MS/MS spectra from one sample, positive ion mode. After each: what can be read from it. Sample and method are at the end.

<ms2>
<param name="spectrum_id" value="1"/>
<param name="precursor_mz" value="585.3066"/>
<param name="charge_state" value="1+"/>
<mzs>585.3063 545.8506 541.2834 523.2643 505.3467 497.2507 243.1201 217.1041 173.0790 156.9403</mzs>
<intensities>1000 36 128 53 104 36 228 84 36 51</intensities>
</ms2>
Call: Unassigned. RT = 1402 s

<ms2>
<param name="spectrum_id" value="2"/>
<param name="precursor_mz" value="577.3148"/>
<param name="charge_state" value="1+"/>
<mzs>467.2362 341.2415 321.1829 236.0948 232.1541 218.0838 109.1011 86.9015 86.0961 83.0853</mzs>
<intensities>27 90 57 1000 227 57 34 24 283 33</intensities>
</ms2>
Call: No confident match or formula. RT = 1402 s

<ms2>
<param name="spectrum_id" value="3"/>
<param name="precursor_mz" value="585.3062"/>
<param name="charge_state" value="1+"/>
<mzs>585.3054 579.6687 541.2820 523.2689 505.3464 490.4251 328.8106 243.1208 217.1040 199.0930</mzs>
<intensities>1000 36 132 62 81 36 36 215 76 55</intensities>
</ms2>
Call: Not annotated. RT = 1410 s

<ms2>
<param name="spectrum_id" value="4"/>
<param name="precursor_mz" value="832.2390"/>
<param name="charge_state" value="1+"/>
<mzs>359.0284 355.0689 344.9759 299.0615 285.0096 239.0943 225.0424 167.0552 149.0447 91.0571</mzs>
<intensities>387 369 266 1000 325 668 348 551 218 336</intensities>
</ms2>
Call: No confident match or formula. RT = 1441 s

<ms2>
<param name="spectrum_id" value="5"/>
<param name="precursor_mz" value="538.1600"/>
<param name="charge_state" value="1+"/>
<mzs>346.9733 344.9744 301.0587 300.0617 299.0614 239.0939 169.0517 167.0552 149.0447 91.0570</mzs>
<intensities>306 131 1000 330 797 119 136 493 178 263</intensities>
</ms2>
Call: Unassigned. RT = 1447 s

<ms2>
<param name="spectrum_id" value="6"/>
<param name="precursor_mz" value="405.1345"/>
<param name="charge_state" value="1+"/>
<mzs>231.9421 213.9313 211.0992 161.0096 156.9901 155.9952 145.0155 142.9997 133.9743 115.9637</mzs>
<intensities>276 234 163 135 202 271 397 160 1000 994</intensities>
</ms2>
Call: Unknown. RT = 1448 s

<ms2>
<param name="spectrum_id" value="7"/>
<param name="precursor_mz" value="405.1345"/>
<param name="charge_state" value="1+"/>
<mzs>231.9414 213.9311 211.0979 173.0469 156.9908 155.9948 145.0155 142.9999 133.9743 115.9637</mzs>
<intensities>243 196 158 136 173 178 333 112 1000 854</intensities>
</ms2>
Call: No annotation. RT = 1450 s

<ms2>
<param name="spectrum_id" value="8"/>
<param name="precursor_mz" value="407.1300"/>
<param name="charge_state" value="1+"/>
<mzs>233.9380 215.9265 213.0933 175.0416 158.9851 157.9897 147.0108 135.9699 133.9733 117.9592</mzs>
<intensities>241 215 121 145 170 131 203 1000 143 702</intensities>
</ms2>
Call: No confident match or formula. RT = 1453 s

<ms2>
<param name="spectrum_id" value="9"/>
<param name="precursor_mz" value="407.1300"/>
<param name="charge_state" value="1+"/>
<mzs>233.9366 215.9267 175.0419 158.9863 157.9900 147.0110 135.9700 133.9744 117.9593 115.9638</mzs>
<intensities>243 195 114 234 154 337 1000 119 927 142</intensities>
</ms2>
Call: No annotation. RT = 1455 s

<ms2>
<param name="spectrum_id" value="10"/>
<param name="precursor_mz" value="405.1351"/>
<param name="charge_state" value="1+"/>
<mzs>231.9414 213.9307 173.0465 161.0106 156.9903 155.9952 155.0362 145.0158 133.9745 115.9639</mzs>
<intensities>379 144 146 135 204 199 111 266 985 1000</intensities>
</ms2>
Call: No annotation. RT = 1458 s

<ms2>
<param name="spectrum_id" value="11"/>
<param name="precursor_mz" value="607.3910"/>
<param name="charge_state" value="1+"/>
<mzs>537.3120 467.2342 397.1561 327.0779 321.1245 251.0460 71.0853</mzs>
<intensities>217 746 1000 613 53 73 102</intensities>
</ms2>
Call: Likely formula C38H55O4P ([M+H]+, ion C38H56O4P+). RT = 1460 s.
Candidates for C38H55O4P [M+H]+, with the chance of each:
CCC(C)(C)c1ccc(OP(=O)(Oc2ccccc2)Oc2ccc(C(C)(C)CC)cc2C(C)(C)CC)c(C(C)(C)CC)c1 (in silico): 11%
CCC(C)(C)c1ccc(OP(=O)(Oc2ccc(C(C)(C)CC)cc2)Oc2ccc(C(C)(C)CC)cc2C(C)(C)CC)cc1 (in silico): 5%
none of these: 84%
Peak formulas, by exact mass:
537.3120 C33H46O4P+ (C5H10 lost)
467.2342 C28H36O4P+ (C10H20 lost)
397.1561 C23H26O4P+
327.0779 C18H16O4P+
321.1245 C17H22O4P+
251.0460 C12H12O4P+
71.0853 C5H11+

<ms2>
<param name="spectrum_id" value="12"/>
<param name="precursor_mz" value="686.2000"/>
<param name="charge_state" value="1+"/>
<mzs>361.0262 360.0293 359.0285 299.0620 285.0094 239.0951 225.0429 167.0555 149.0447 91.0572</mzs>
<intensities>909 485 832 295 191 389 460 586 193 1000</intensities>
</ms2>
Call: No annotation. RT = 1485 s

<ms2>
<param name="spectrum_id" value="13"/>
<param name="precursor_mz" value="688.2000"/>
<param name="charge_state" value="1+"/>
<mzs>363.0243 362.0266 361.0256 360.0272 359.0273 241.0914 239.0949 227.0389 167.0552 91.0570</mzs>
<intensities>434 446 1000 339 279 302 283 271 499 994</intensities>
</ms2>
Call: No annotation. RT = 1485 s

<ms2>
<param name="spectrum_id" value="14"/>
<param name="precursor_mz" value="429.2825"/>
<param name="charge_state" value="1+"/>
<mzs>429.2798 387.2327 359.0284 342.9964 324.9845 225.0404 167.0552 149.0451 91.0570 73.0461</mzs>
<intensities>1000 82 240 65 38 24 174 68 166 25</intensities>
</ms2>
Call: Unknown. RT = 1485 s

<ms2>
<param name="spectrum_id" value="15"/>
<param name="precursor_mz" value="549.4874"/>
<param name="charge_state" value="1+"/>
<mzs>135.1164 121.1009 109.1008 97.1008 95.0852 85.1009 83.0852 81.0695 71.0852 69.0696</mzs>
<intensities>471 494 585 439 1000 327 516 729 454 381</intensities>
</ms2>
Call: Likely formula C35H66O5 ([M+H-H2O]+, ion C35H65O4+). Class: Glycerolipids. RT = 1494 s.
Peak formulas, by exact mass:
135.1164 C10H15+
121.1009 C9H13+
109.1008 C8H13+
97.1008 C7H13+
95.0852 C7H11+
85.1009 C6H13+
83.0852 C6H11+
81.0695 C6H9+
71.0852 C5H11+
69.0696 C5H9+

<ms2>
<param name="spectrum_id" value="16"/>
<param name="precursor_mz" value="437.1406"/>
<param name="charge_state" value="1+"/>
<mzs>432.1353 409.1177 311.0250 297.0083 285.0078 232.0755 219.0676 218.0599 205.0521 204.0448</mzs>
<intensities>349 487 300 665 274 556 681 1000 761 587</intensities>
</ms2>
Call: Unknown. RT = 1496 s

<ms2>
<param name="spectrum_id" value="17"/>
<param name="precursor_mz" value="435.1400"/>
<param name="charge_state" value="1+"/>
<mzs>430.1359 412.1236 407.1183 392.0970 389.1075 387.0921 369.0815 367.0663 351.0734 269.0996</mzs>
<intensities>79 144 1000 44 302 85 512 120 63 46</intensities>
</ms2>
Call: Not annotated. RT = 1500 s

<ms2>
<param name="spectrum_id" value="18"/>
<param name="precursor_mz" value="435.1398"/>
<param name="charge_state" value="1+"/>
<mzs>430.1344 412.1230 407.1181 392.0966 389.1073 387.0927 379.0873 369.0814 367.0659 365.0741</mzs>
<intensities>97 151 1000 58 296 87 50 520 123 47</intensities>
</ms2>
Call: Unknown. RT = 1501 s

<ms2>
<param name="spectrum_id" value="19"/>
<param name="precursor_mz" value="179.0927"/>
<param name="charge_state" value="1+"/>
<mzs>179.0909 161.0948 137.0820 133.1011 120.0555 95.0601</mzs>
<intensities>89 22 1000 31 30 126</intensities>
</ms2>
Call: Likely formula C8H10N4O ([M+H]+, ion C8H11N4O+). RT = 1505 s.
Peak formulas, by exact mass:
179.0909 precursor
137.0820 C6H9N4+ (C2H2O lost)
95.0601 C5H7N2+ (C3H4N2O lost)

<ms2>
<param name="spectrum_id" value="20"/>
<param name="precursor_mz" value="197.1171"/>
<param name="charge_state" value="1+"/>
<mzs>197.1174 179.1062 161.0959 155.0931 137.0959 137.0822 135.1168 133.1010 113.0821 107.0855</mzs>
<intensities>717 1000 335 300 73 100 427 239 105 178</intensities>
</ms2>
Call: Formula C11H16O3, ion [M+H]+. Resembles Loliolide (O1C(=O)C=C2C(C)(C)CC(O)CC12C) but not peak for peak; possibly an isomer. RT = 1518 s.
Peak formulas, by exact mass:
197.1174 precursor
179.1062 C11H15O2+ (H2O lost)
161.0959 C11H13O+ (2 H2O lost)
137.0959 C9H13O+ (C2H4O2 lost)
135.1168 C10H15+ (CH2O3 lost)
133.1010 C10H13+ (CH2O2 + H2O lost)
107.0855 C8H11+ (C3H6O3 lost)

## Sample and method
Source given for the study: environmental samples
Mass spectrometer: Q Exactive
Study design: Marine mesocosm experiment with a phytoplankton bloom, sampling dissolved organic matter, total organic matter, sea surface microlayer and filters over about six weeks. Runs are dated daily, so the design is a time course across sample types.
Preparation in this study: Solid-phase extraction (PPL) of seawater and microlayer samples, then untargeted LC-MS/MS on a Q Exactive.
Material: filter
Setting: seaspray mesocosm
Extract: solid-phase extraction (PPL)
Title: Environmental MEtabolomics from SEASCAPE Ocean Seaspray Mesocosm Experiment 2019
